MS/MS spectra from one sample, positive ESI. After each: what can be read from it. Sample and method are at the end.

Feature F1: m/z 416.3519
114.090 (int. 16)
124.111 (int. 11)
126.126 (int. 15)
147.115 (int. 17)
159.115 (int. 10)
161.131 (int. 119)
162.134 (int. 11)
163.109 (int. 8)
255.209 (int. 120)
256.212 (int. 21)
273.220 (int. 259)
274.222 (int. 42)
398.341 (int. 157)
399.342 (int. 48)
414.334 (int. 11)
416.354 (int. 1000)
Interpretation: Tomatidine, C27H45NO2, [M+H]+, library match (level 2). SMILES CC1CCC2(NC1)OC1CC3C4CCC5CC(O)CCC5(C)C4CCC3(C)C1C2C. Belongs to Lipids and lipid-like molecules / Steroids and steroid derivatives. tR 3.5 min.
Fragment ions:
- 398.341 = C27H44NO+ (loss of H2O)
- 273.220 = C19H29O+ (loss of C8H17NO)
- 255.209 = C19H27+ (loss of C8H19NO2)
- 161.131 = C12H17+
- 159.115 = C12H15+
- 147.115 = C11H15+
- 126.126 = C8H16N+
- 124.111 = C8H14N+
- 114.090 = C6H12NO+

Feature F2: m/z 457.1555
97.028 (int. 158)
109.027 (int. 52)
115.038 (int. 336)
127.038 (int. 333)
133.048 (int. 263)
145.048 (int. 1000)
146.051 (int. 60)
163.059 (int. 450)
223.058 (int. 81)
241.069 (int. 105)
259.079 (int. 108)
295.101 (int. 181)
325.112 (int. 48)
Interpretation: Ion formula C17H29O14+; adduct and structure open. Class: Organooxygen compounds. Estimated probability 0.97. tR 3.5 min.
Fragment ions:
- 325.112 = C12H21O10+ (loss of C5H8O4)
- 295.101 = C11H19O9+ (loss of C6H10O5)
- 259.079 = C11H15O7+ (loss of C6H14O7)
- 241.069 = C11H13O6+
- 223.058 = C11H11O5+
- 163.059 = C6H11O5+
- 145.048 = C6H9O4+
- 133.048 = C5H9O4+
- 127.038 = C6H7O3+
- 115.038 = C5H7O3+
- 109.027 = C6H5O2+
- 97.028 = C5H5O2+

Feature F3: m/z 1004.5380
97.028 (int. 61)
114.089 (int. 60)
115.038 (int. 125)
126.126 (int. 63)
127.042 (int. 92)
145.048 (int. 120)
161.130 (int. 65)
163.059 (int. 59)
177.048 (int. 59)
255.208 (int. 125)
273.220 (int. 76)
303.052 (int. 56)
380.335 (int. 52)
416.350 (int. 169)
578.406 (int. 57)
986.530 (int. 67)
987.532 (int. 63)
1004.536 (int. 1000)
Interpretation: C49H82NO20+; most likely C49H81NO20 as [M+H]+. No structure assigned. Class: Steroids and steroid derivatives. Estimated probability 0.97. tR 3.6 min.
Fragment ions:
- 1004.536 = C49H82NO20+ precursor
- 987.532 = C49H81NO19+•
- 986.530 = C49H80NO19+ (loss of H2O)
- 416.350 = C27H46NO2+
- 303.052 = C8H15O12+
- 273.220 = C19H29O+
- 255.208 = C19H27+
- 163.059 = C6H11O5+
- 161.130 = C12H17+
- 145.048 = C6H9O4+
- 127.042 = C9H5N+•
- 126.126 = C8H16N+
- 115.038 = C5H7O3+
- 97.028 = C5H5O2+
Ranked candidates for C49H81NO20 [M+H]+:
- CC1CCC2(NC1)OC1CC3C4CCC5CC(OC6OC(CO)C(OC7OC(CO)C(O)C(OC8OCC(O)C(O)C8O)C7OC7OCC(O)C(O)C7O)C(O)C6O)CCC5(C)C4CCC3(C)C1C2C (in silico) (5%)
- CC1CCC2(NC1)OC1CC3C4CCC5CC(OC6OC(CO)C(OC7OC(CO)C(O)C(OC8OCC(O)C(O)C8O)C7O)C(OC7OCC(O)C(O)C7O)C6O)CCC5(C)C4CCC3(C)C1C2C (in silico) (3%)
- CC1CCC2(NC1)OC1CC3C4CCC5CC(OC6OC(CO)C(O)C(OC7OCC(O)C(OC8OC(CO)C(O)C(O)C8O)C7O)C6OC6OCC(O)C(O)C6O)CCC5(C)C4CCC3(C)C1C2C (in silico) (3%)
- something else (89%)

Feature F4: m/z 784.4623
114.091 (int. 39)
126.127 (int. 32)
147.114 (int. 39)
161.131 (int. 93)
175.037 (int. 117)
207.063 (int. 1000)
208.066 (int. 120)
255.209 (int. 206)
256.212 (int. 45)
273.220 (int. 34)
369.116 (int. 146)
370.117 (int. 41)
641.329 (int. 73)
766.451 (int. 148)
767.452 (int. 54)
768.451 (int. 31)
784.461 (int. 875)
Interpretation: C44H66NO11+; most likely C44H65NO11 as [M+H]+. No structure assigned. Class: Steroids and steroid derivatives. Estimated probability 0.91. tR 3.7 min.
Fragment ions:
- 784.461 = C44H66NO11+ precursor
- 766.451 = C44H64NO10+ (loss of H2O)
- 641.329 = C36H49O10+ (loss of C8H17NO)
- 369.116 = C17H21O9+
- 255.209 = C19H27+
- 207.063 = C11H11O4+
- 175.037 = C10H7O3+
- 161.131 = C12H17+
Ranked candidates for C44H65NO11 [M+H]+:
- COc1cc(C=CC(=O)OCC2OC(OC3CCC4(C)C(CCC5C4CCC4(C)C5CC5OC6(CCC(C)CN6)C(C)C54)C3)C(O)C(O)C2O)cc(OC)c1O (in silico) (14%)
- COc1cc(C=CC(=O)OC2C(OC3CCC4(C)C(CCC5C4CCC4(C)C5CC5OC6(CCC(C)CN6)C(C)C54)C3)OC(CO)C(O)C2O)cc(OC)c1O (in silico) (5%)
- something else (81%)

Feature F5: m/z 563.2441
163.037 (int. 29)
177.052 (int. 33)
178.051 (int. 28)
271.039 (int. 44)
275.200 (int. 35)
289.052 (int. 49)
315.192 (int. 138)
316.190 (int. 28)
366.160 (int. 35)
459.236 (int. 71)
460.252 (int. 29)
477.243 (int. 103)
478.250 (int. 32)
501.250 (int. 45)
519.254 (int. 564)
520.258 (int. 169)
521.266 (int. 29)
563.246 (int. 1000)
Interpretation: C27H40NaO11+; most likely C27H40O11 as [M+Na]+. No structure assigned. Estimated probability 0.94. tR 3.8 min.
Fragment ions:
- 563.246 = C27H40NaO11+ precursor
- 519.254 = C26H40NaO9+ (loss of CO2)
- 459.236 = C26H35O7+ (loss of CH5NaO4)
- 275.200 = C18H27O2+
- 271.039 = C9H12NaO8+
- 163.037 = C9H7O3+

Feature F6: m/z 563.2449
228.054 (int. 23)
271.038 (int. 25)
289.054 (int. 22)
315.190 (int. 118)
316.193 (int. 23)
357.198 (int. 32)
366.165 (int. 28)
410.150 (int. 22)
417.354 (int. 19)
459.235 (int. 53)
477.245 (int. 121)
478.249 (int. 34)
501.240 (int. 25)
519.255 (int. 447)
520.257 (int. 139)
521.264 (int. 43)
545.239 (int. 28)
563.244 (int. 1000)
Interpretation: C27H40NaO11+; most likely C27H40O11 as [M+Na]+. No structure assigned. Estimated probability 0.94. tR 3.8 min.
Fragment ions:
- 563.244 = C27H40NaO11+ precursor
- 519.255 = C26H40NaO9+ (loss of CO2)
- 501.240 = C26H38NaO8+ (loss of CH2O3)
- 459.235 = C26H35O7+ (loss of CH5NaO4)
- 357.198 = C20H30NaO4+
- 315.190 = C18H28NaO3+
- 289.054 = C11H13O9+

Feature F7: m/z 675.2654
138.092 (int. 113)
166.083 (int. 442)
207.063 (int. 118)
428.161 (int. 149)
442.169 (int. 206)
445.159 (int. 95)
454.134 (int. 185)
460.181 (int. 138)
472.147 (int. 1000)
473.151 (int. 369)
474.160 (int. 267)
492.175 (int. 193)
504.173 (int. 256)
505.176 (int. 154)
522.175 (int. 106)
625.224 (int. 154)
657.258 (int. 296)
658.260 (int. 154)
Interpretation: C35H39N4O10+; most likely C35H38N4O10 as [M+H]+. No structure assigned. Class: Tetrapyrroles and derivatives. Estimated probability 0.93. tR 3.8 min.
Fragment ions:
- 658.260 = C35H38N4O9+•
- 625.224 = C34H33N4O8+ (loss of CH6O2)
- 505.176 = C24H29N2O10+ (loss of C11H10N2)
- 474.160 = C26H24N3O6+
- 472.147 = C26H22N3O6+
- 460.181 = C26H26N3O5+
- 454.134 = C26H20N3O5+
- 428.161 = C18H26N3O9+
- 207.063 = C11H11O4+

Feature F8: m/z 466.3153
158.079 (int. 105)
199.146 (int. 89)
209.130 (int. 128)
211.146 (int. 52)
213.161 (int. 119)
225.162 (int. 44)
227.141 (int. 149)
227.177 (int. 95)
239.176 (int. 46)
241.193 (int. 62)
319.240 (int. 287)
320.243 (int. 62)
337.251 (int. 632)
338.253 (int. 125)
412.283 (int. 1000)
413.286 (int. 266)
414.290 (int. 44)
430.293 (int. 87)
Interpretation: Level 2: glycocholic acid | C26H43NO6 | [M+H]+ | CC(CCC(=O)NCC(=O)O)C1CCC2C3C(O)CC4CC(O)CCC4(C)C3CC(O)C12C Alternative with the same formula: glycohyocholic acid (CC(CCC(=O)NCC(=O)O)C1CCC2C3C(O)C(O)C4CC(O)CCC4(C)C3CCC12C). (Lipids and lipid-like molecules > Steroids and steroid derivatives). tR 4.1 min.
Fragment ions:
- 430.293 = C26H40NO4+ (loss of 2 H2O)
- 412.283 = C26H38NO3+ (loss of 3 H2O)
- 337.251 = C24H33O+ (loss of C2H11NO5)
- 319.240 = C24H31+ (loss of C2H13NO6)
- 241.193 = C18H25+
- 239.176 = C18H23+
- 227.177 = C17H23+
- 227.141 = C16H19O+
- 225.162 = C17H21+
- 213.161 = C16H21+
- 211.146 = C16H19+
- 209.130 = C16H17+
- 199.146 = C15H19+
- 158.079 = C7H12NO3+

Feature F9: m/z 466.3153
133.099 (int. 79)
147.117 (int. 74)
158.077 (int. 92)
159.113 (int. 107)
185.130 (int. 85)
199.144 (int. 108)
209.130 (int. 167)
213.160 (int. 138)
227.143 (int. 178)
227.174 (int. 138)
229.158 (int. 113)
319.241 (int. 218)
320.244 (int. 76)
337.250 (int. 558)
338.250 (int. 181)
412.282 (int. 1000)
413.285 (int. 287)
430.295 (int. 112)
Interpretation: Tentative: glycocholic acid (C26H43NO6, [M+H]+), CC(CCC(=O)NCC(=O)O)C1CCC2C3C(O)CC4CC(O)CCC4(C)C3CC(O)C12C, or a close isomer. Ambiguous: glycohyocholic acid (CC(CCC(=O)NCC(=O)O)C1CCC2C3C(O)C(O)C4CC(O)CCC4(C)C3CCC12C) fits too. Class: Lipids and lipid-like molecules / Steroids and steroid derivatives. tR 4.2 min.
Fragment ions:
- 412.282 = C26H38NO3+ (loss of 3 H2O)
- 337.250 = C24H33O+ (loss of C2H11NO5)
- 319.241 = C24H31+ (loss of C2H13NO6)
- 229.158 = C16H21O+
- 227.143 = C16H19O+
- 209.130 = C16H17+
- 185.130 = C14H17+

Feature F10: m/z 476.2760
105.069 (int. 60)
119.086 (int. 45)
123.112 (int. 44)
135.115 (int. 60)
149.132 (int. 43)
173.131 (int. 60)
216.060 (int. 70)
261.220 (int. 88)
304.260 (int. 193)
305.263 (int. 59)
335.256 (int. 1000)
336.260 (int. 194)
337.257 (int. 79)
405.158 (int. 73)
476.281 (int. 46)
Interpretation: LPE 18:3, C23H42NO7P, [M+H]+; lysophosphatidylethanolamine by its class-specific fragments. tR 5.2 min.
Fragment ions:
- 335.256 = C21H35O3+ (loss of C2H8NO4P)
- 304.260 = C20H34NO+ (loss of C3H9O6P)
- 261.220 = C18H29O+
- 216.060 = C5H15NO6P+
- 173.131 = C13H17+
- 149.132 = C11H17+
- 135.115 = C10H15+
- 105.069 = C8H9+

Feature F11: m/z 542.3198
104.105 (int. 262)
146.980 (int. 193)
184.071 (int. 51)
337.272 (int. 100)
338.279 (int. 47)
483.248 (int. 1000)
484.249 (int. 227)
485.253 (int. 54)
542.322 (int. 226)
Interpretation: C26H50NNaO7P+; most likely C26H50NO7P as [M+Na]+. No structure assigned. Class: Glycerophospholipids. Estimated probability 0.99. tR 5.6 min.
Fragment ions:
- 542.322 = C26H50NNaO7P+ precursor
- 483.248 = C23H41NaO7P+ (loss of C3H9N)
- 337.272 = C21H37O3+
- 146.980 = C2H5NaO4P+
- 104.105 = C5H14NO+

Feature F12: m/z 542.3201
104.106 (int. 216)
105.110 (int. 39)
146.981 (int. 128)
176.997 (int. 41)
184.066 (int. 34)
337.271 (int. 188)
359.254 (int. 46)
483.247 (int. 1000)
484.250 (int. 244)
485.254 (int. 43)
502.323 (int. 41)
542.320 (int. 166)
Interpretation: C26H50NNaO7P+; most likely C26H50NO7P as [M+Na]+. No structure assigned. Class: Glycerophospholipids. Estimated probability 0.99. tR 5.6 min.
Fragment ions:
- 542.320 = C26H50NNaO7P+ precursor
- 483.247 = C23H41NaO7P+ (loss of C3H9N)
- 146.981 = C2H5NaO4P+
- 104.106 = C5H14NO+

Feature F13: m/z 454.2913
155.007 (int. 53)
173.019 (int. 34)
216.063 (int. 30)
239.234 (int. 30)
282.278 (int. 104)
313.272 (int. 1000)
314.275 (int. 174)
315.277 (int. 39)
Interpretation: Lipid: LPE 16:0 (C21H44NO7P, [M+H]+). tR 5.7 min.
Fragment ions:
- 313.272 = C19H37O3+ (loss of C2H8NO4P)
- 282.278 = C18H36NO+ (loss of C3H9O6P)

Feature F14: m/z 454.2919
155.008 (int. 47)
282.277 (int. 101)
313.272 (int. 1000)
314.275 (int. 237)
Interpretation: lysophosphatidylethanolamine; LPE 16:0; C21H44NO7P; [M+H]+. tR 5.7 min.
Fragment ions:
- 313.272 = C19H37O3+ (loss of C2H8NO4P)
- 282.277 = C18H36NO+ (loss of C3H9O6P)
- 155.008 = C3H8O5P+

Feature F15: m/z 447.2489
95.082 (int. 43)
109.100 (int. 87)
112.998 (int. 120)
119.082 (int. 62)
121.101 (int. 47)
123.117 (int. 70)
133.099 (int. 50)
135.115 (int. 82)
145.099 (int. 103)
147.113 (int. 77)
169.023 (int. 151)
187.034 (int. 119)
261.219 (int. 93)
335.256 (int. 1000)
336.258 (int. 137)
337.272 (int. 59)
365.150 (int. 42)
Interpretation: C22H40O7P+; most likely C22H39O7P as [M+H]+. No structure assigned. Class: Glycerophospholipids. Estimated probability 0.96. tR 5.7 min.
Fragment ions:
- 337.272 = C21H37O3+ (loss of CH3O4P)
- 335.256 = C21H35O3+ (loss of CH5O4P)
- 261.219 = C18H29O+ (loss of C4H11O6P)
- 187.034 = C4H12O6P+
- 135.115 = C10H15+
- 133.099 = C10H13+
- 123.117 = C9H15+
- 121.101 = C9H13+
- 112.998 = CH6O4P+
- 109.100 = C8H13+
Ranked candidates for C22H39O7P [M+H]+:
- CCC=CCC=CCC=CCCCCCCCC(=O)OCC(O)COP(=O)(O)OC (in silico) (20%)
- CCC=CCC=CCC=CCCCCCCCC(=O)OC(CO)COP(=O)(O)OC (in silico) (3%)
- something else (77%)

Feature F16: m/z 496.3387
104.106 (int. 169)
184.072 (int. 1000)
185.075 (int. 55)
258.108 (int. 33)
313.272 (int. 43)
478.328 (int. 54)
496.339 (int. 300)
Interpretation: Level 3: LPC 16:0 | C24H50NO7P | [M+H]+. tR 5.8 min.
Fragment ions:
- 496.339 = C24H51NO7P+ precursor
- 478.328 = C24H49NO6P+ (loss of H2O)
- 313.272 = C19H37O3+ (loss of C5H14NO4P)
- 184.072 = C5H15NO4P+
- 104.106 = C5H14NO+

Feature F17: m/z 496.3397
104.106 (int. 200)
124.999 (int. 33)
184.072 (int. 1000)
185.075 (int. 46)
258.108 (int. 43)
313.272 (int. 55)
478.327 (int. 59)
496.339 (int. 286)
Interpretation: Level 3: LPC 16:0 | C24H50NO7P | [M+H]+. tR 5.8 min.
Fragment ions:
- 496.339 = C24H51NO7P+ precursor
- 478.327 = C24H49NO6P+ (loss of H2O)
- 313.272 = C19H37O3+ (loss of C5H14NO4P)
- 258.108 = C8H21NO6P+
- 184.072 = C5H15NO4P+
- 104.106 = C5H14NO+

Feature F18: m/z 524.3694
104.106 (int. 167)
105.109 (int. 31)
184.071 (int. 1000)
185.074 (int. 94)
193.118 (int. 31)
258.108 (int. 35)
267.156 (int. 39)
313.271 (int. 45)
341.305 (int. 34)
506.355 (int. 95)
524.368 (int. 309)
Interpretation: LPC 18:0, C26H54NO7P, [M+H]+; lysophosphatidylcholine by its class-specific fragments. tR 6.4 min.
Fragment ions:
- 524.368 = C26H55NO7P+ precursor
- 506.355 = C26H53NO6P+ (loss of H2O)
- 313.271 = C19H37O3+
- 184.071 = C5H15NO4P+
- 104.106 = C5H14NO+

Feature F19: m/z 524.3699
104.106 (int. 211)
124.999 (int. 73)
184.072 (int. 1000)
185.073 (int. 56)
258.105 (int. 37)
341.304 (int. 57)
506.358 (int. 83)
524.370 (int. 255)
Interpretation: Level 3: LPC 18:0 | C26H54NO7P | [M+H]+. tR 6.5 min.
Fragment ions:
- 524.370 = C26H55NO7P+ precursor
- 506.358 = C26H53NO6P+ (loss of H2O)
- 341.304 = C21H41O3+ (loss of C5H14NO4P)
- 184.072 = C5H15NO4P+
- 124.999 = C2H6O4P+
- 104.106 = C5H14NO+

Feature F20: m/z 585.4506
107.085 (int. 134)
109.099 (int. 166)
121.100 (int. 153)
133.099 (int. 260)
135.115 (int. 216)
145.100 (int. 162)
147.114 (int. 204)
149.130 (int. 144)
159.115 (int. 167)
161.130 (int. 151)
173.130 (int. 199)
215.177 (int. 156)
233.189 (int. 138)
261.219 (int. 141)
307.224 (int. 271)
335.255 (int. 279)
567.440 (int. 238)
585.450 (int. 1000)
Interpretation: Best ion formula, uncertain: C37H61O5+. tR 7.8 min.
Fragment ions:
- 585.450 = C37H61O5+ precursor
- 567.440 = C37H59O4+ (loss of H2O)
- 335.255 = C21H35O3+
- 307.224 = C19H31O3+
- 261.219 = C18H29O+
- 233.189 = C16H25O+
- 215.177 = C16H23+
- 161.130 = C12H17+
- 159.115 = C12H15+
- 149.130 = C11H17+
- 145.100 = C11H13+
- 135.115 = C10H15+
- 133.099 = C10H13+
- 121.100 = C9H13+
- 107.085 = C8H11+

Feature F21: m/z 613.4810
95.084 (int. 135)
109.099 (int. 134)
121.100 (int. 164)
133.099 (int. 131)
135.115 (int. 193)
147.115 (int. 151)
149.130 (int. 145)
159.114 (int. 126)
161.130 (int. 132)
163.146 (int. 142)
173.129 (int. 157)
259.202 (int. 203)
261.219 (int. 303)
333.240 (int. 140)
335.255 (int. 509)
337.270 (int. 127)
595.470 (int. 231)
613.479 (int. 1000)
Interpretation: C39H65O5+; most likely C39H64O5 as [M+H]+. No structure assigned. Class: Glycerolipids. Estimated probability 0.94. tR 8.3 min.
Fragment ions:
- 613.479 = C39H65O5+ precursor
- 595.470 = C39H63O4+ (loss of H2O)
- 337.270 = C21H37O3+
- 335.255 = C21H35O3+
- 333.240 = C21H33O3+
- 261.219 = C18H29O+
- 259.202 = C18H27O+
- 163.146 = C12H19+
- 161.130 = C12H17+
- 147.115 = C11H15+
- 135.115 = C10H15+
- 133.099 = C10H13+
- 121.100 = C9H13+
- 109.099 = C8H13+
- 95.084 = C7H11+

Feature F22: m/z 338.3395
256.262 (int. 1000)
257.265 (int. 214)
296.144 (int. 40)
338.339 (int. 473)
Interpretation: Ion formula C22H44NO+; adduct and structure open. Class: Fatty Acyls. Estimated probability 0.91. tR 8.4 min.
Fragment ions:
- 338.339 = C22H44NO+ precursor
- 256.262 = C16H34NO+ (loss of C6H10)
Ranked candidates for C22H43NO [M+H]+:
- N-cyclohexylhexadecanamide, CCCCCCCCCCCCCCCC(=O)NC1CCCCC1 (35%)
- something else (65%)

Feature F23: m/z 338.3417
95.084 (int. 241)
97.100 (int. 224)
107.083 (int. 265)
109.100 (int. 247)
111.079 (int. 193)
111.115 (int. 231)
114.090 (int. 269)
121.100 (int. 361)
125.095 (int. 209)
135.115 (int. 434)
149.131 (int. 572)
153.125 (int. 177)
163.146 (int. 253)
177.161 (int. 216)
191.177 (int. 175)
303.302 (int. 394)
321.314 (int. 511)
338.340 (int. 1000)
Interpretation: [M+H]+ of FA 22:1 amide, C22H43NO. Estimated probability 0.98. tR 8.6 min.
Fragment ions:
- 338.340 = C22H44NO+ precursor
- 321.314 = C22H41O+ (loss of NH3)
- 303.302 = C22H39+ (loss of H2O + NH3)
- 177.161 = C13H21+ (loss of C9H23NO)
- 153.125 = C10H17O+ (loss of C12H27N)
- 149.131 = C11H17+ (loss of C11H27NO)
- 135.115 = C10H15+
- 125.095 = C8H13O+
- 121.100 = C9H13+
- 114.090 = C6H12NO+
- 111.115 = C8H15+
- 111.079 = C7H11O+
- 109.100 = C8H13+
- 97.100 = C7H13+
- 95.084 = C7H11+

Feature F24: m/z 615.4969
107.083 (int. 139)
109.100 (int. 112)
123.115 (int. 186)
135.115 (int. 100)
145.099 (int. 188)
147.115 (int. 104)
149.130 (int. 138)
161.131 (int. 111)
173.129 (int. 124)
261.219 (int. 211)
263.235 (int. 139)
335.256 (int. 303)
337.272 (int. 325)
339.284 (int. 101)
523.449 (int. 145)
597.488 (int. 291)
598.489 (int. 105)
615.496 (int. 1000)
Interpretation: Best ion formula, uncertain: C39H67O5+. tR 8.6 min.
Fragment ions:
- 615.496 = C39H67O5+ precursor
- 523.449 = C36H59O2+ (loss of C3H8O3)
- 339.284 = C21H39O3+
- 337.272 = C21H37O3+
- 335.256 = C21H35O3+
- 263.235 = C18H31O+
- 261.219 = C18H29O+
- 161.131 = C12H17+
- 149.130 = C11H17+
- 147.115 = C11H15+
- 135.115 = C10H15+
- 123.115 = C9H15+
- 109.100 = C8H13+

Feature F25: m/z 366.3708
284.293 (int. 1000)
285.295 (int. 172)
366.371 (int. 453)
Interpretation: Ion formula C24H48NO+; adduct and structure open. Estimated probability 0.91. tR 9.0 min.
Fragment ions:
- 366.371 = C24H48NO+ precursor
- 284.293 = C18H38NO+ (loss of C6H10)
Ranked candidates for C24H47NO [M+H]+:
- N-cyclohexyloctadecanamide, CCCCCCCCCCCCCCCCCC(=O)NC1CCCCC1 (27%)
- N-cyclohexyl-7-ethyl-2-pentylundecanamide, CCCCCC(CCCCC(CC)CCCC)C(=O)NC1CCCCC1 (4%)
- N-(3-ethylcyclobutyl)octadecanamide, CCCCCCCCCCCCCCCCCC(=O)NC1CC(CC)C1 (4%)
- something else (65%)

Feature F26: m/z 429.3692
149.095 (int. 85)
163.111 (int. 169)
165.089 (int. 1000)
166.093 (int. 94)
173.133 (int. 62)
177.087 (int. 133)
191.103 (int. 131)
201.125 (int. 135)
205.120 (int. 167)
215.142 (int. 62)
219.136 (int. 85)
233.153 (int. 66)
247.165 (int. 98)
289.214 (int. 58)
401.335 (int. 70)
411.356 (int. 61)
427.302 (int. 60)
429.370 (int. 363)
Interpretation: Ion formula C29H49O2+; adduct and structure open. Class: Prenol lipids. Estimated probability 0.98. tR 9.2 min.
Fragment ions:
- 429.370 = C29H49O2+ precursor
- 411.356 = C29H47O+ (loss of H2O)
- 289.214 = C19H29O2+ (loss of C10H20)
- 233.153 = C15H21O2+ (loss of C14H28)
- 219.136 = C14H19O2+
- 215.142 = C15H19O+
- 205.120 = C13H17O2+
- 201.125 = C14H17O+
- 165.089 = C10H13O2+
- 163.111 = C11H15O+
- 149.095 = C10H13O+
Ranked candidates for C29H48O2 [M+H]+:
- Cc1c(C)c2c(c(C)c1O)CCC(C)(C=CCC(C)CCCC(C)CCCC(C)C)O2 (26%)
- something else (74%)

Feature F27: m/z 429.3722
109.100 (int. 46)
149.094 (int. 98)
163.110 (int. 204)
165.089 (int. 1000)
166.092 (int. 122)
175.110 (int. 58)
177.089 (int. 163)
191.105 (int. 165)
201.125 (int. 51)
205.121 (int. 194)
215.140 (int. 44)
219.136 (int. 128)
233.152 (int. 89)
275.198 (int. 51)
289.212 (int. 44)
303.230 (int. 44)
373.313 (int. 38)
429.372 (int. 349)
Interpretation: Ion formula C29H49O2+; adduct and structure open. Class: Prenol lipids. Estimated probability 0.99. tR 9.2 min.
Fragment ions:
- 429.372 = C29H49O2+ precursor
- 303.230 = C20H31O2+ (loss of C9H18)
- 289.212 = C19H29O2+ (loss of C10H20)
- 275.198 = C18H27O2+ (loss of C11H22)
- 233.152 = C15H21O2+ (loss of C14H28)
- 219.136 = C14H19O2+
- 205.121 = C13H17O2+
- 201.125 = C14H17O+
- 191.105 = C12H15O2+
- 177.089 = C11H13O2+
- 175.110 = C12H15O+
- 165.089 = C10H13O2+
- 163.110 = C11H15O+
- 149.094 = C10H13O+
- 109.100 = C8H13+

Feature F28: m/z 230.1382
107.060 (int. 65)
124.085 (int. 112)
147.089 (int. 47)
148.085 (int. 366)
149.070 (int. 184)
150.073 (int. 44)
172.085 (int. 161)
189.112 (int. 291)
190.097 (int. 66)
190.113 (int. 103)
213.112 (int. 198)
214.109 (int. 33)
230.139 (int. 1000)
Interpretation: Ion formula C12H16N5+; adduct and structure open. Class: Diazines. Estimated probability 1.00. tR 12.2 min.
Fragment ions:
- 230.139 = C12H16N5+ precursor
- 213.112 = C12H13N4+ (loss of NH3)
- 189.112 = C10H13N4+ (loss of C2H3N)
- 172.085 = C10H10N3+ (loss of C2H6N2)
- 148.085 = C8H10N3+ (loss of C4H6N2)
- 147.089 = C9H11N2+ (loss of C3H5N3)
- 124.085 = C6H10N3+ (loss of C6H6N2)
- 107.060 = C6H7N2+ (loss of C6H9N3)

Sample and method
Species: Solanum lycopersicum
Acquired on: maXis
Study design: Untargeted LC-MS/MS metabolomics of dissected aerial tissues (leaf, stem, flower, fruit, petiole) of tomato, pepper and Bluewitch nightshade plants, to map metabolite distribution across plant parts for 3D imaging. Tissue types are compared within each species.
Method: maXis QTOF, C18, positive mode
Material: worm-damaged petiole
Study: 3D Nightshade MaXis
